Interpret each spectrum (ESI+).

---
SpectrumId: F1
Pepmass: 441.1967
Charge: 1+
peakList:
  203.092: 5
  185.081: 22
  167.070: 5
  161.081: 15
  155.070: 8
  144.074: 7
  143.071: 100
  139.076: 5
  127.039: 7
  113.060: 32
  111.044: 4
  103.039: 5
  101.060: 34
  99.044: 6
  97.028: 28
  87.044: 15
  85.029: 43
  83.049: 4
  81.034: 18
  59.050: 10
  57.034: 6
Composition C18H33O12+; not identified further. Estimated probability 0.92. RT = 0.5 min

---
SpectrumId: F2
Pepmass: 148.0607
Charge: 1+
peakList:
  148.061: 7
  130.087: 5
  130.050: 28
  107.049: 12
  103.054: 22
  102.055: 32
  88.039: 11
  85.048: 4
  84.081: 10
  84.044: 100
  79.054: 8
Composition C5H10NO4+; not identified further. Likely class: Carboxylic acids and derivatives. Estimated probability 1.00. RT = 0.5 min

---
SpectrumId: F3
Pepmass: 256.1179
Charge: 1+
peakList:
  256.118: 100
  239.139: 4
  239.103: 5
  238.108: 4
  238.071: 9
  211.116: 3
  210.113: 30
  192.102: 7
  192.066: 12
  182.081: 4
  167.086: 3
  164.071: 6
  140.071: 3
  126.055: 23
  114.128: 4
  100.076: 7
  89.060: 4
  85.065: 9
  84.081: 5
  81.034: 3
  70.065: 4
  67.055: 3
Peaks explained: 210.113 C11H16NO3+, 192.066 C10H10NO3+, 126.055 C6H8NO2+, 85.065 C5H9O+. Ion C12H18NO5+, likely [M+H]+ of C12H17NO5; structure open. Estimated probability 0.77. RT = 0.5 min

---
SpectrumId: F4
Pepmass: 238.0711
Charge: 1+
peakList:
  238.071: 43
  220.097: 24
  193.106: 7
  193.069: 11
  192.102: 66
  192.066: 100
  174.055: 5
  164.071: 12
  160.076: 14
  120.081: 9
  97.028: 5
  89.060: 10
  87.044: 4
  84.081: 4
Ion C11H12NO5+, likely [M+H]+ of C11H11NO5; structure open. Estimated probability 0.92. RT = 0.7 min

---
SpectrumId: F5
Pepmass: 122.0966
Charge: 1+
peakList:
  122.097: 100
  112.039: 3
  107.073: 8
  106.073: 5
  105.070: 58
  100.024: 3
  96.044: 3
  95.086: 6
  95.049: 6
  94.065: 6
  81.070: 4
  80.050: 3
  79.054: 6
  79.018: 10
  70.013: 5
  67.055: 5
Ion C8H12N+, likely [M+H]+ of C8H11N; structure open. Estimated probability 0.84. RT = 0.7 min.
Chance of each structure for C8H11N [M+H]+: 0.15 Phenethylamine, NCCc1ccccc1; 0.06 2,6-Xylidine, Cc1cccc(C)c1N; 0.79 none of these

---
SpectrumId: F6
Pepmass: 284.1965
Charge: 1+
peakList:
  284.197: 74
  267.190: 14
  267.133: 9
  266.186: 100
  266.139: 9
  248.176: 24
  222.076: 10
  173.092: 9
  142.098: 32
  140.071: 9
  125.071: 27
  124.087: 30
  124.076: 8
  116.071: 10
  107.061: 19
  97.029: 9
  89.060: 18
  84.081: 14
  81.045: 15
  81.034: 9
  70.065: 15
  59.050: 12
Ion C14H26N3O3+, likely [M+H]+ of C14H25N3O3; structure open. Estimated probability 0.87. RT = 0.7 min.
Chance of each structure for C14H25N3O3 [M+H]+: 0.06 CCCCCC(O)CC(=O)NC(CO)Cc1cnc[nH]1 (in silico); 0.03 O=C(CCCCCCCO)NC(CO)Cc1cnc[nH]1 (in silico); 0.03 CCC(O)CCCCC(=O)NC(CO)Cc1cnc[nH]1 (in silico); 0.88 none of these

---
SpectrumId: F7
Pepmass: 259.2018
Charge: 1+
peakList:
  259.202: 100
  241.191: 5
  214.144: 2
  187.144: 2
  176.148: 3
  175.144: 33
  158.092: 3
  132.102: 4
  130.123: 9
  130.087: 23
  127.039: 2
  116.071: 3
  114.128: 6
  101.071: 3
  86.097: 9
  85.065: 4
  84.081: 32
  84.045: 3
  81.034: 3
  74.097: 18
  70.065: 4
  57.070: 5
Ion C13H27N2O3+, likely [M+H]+ of C13H26N2O3; structure open. Likely class: Carboxylic acids and derivatives. Estimated probability 0.82. RT = 0.8 min

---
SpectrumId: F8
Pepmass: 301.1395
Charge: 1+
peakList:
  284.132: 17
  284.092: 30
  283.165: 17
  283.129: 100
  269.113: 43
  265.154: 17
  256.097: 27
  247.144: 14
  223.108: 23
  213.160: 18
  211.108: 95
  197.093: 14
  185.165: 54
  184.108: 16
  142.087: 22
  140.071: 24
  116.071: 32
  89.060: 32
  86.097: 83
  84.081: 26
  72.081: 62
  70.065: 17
Ion C13H21N2O6+, likely [M+H]+ of C13H20N2O6; structure open. Estimated probability 0.77. RT = 0.9 min

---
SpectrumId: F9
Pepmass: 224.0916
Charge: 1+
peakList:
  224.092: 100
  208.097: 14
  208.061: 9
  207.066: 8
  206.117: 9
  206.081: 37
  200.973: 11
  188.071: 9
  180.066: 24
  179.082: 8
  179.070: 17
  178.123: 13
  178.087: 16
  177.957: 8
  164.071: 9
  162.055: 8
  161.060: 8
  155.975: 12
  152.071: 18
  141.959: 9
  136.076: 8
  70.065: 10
Main product ions: 206.081 C11H12NO3+, 180.066 C9H10NO3+, 179.070 C10H11O3+, 178.087 C10H12NO2+, 152.071 C8H10NO2+, 70.065 C4H8N+. Composition C11H14NO4+; not identified further. Estimated probability 0.98. RT = 0.9 min

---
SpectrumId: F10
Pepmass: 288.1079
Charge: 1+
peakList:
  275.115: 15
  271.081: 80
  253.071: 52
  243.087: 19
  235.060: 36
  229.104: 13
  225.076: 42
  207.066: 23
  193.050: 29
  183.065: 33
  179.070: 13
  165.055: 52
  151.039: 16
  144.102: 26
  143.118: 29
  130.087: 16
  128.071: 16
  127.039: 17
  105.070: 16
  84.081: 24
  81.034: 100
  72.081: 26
Peaks explained: 271.081 C12H15O7+, 81.034 C5H5O+. Composition C12H18NO7+; not identified further. Estimated probability 0.99. RT = 0.9 min

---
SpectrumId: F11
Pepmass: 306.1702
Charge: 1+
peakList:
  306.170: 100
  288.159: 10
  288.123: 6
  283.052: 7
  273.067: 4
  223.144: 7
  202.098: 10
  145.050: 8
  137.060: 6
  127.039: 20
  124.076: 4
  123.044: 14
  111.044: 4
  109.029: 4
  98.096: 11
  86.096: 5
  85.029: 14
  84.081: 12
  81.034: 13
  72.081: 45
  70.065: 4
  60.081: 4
Formula only (level 4): C17H23NO4, [M+H]+. RT = 0.9 min

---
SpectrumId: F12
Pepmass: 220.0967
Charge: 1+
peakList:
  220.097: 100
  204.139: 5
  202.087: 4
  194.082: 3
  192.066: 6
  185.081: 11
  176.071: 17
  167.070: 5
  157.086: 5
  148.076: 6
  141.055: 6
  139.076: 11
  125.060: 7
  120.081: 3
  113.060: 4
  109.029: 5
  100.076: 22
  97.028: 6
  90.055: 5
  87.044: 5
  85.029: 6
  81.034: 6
Fragment formulas: 176.071 C10H10NO2+, 139.076 C8H11O2+, 125.060 C7H9O2+, 100.076 C5H10NO+. Composition C12H14NO3+; not identified further. Estimated probability 0.97. RT = 0.9 min

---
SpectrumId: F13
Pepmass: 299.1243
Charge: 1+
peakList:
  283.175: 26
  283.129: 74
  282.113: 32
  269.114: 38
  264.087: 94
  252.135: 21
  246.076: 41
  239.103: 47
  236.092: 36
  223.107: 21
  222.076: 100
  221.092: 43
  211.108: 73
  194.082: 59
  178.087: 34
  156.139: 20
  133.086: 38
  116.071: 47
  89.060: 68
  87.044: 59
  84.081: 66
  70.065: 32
Fragments: 264.087 C13H14NO5+, 222.076 C11H12NO4+, 211.108 C10H15N2O3+, 89.060 C4H9O2+, 87.044 C4H7O2+, 84.081 C5H10N+. Composition C13H19N2O6+; not identified further. Estimated probability 0.99. RT = 1.0 min.
Chance of each structure for C13H15NO6 [M+NH4]+: 0.11 O=C(O)CCc1cc(O)c2n(c1=O)C(C(=O)O)CCC2; 0.89 none of these

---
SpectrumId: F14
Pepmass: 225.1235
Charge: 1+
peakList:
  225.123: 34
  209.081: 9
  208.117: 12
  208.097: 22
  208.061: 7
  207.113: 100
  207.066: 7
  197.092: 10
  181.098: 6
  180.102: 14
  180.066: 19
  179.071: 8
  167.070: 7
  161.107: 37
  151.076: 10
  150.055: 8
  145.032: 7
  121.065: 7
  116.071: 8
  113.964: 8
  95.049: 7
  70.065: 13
Ion C11H17N2O3+, likely [M+H]+ of C11H16N2O3; structure open. Estimated probability 0.79. RT = 1.0 min

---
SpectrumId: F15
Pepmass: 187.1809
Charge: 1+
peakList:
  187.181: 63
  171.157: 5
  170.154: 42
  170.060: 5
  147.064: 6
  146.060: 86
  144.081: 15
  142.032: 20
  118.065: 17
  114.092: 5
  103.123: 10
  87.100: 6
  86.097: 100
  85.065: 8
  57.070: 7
Ion C10H23N2O+, likely [M+H]+ of C10H22N2O; structure open. Likely class: Carboximidic acids and derivatives. Estimated probability 0.98. RT = 1.0 min.
Chance of each structure for C10H22N2O [M+H]+: 0.08 C5:0 Cadaverine, CCCCC(=O)NCCCCCN (in silico); 0.04 N-(5-aminopentyl)-3-methylbutanamide, CC(C)CC(=O)NCCCCCN (in silico); 0.88 none of these

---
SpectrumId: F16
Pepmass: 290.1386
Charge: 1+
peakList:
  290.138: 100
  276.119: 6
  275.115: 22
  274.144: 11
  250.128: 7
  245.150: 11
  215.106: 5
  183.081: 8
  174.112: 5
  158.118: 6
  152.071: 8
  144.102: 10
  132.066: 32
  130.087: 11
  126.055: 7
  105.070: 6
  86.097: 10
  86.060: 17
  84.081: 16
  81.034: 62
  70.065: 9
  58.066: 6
Ion C16H20NO4+, likely [M+H]+ of C16H19NO4; structure open. Estimated probability 0.72. RT = 1.1 min

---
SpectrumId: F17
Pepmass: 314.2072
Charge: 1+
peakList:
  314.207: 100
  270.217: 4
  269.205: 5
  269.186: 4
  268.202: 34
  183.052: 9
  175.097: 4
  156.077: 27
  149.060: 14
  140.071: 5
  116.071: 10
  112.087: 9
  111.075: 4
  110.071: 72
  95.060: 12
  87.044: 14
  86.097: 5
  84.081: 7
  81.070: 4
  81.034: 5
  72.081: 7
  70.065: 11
Peaks explained: 268.202 C14H26N3O2+, 156.077 C6H10N3O2+, 149.060 C9H9O2+, 110.071 C5H8N3+, 95.060 C5H7N2+, 87.044 C4H7O2+. Tentative composition C15H28N3O4+. Estimated probability 0.84. RT = 1.1 min

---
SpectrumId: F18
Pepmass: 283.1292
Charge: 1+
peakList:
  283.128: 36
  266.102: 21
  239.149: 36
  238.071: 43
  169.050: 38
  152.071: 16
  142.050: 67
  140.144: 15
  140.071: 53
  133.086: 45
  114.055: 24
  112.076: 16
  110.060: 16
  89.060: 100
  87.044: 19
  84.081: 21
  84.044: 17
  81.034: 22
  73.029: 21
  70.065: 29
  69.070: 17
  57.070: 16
Fragment formulas: 238.071 C11H12NO5+, 169.050 C8H9O4+, 142.050 C6H8NO3+, 140.071 C7H10NO2+, 133.086 C6H13O3+, 89.060 C4H9O2+. Ion C13H19N2O5+, likely [M+NH4]+ of C13H15NO5; structure open. Likely class: Carboxylic acids and derivatives. Estimated probability 0.82. RT = 1.1 min

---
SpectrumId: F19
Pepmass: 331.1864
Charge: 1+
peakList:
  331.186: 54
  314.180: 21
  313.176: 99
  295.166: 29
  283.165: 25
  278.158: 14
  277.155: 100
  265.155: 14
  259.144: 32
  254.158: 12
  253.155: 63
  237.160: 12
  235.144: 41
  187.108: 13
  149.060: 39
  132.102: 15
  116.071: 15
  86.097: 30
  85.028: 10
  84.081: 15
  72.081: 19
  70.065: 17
Ion C15H27N2O6+, likely [M+H]+ of C15H26N2O6; structure open. Estimated probability 0.73. RT = 1.1 min

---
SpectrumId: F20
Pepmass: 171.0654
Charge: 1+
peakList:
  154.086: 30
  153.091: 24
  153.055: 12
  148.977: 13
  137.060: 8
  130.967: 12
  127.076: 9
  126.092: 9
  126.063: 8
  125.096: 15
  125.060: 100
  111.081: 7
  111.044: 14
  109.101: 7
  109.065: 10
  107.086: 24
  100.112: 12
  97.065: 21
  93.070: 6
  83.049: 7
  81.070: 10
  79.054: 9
Ion C8H11O4+, likely [M+H]+ of C8H10O4; structure open. Estimated probability 0.92. RT = 1.2 min

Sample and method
Sample origin: Homo sapiens
MS platform: Q Exactive
Study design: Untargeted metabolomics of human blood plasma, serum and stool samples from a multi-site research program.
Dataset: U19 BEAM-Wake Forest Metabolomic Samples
Tags: Serum, Plasma, Fecal
Repository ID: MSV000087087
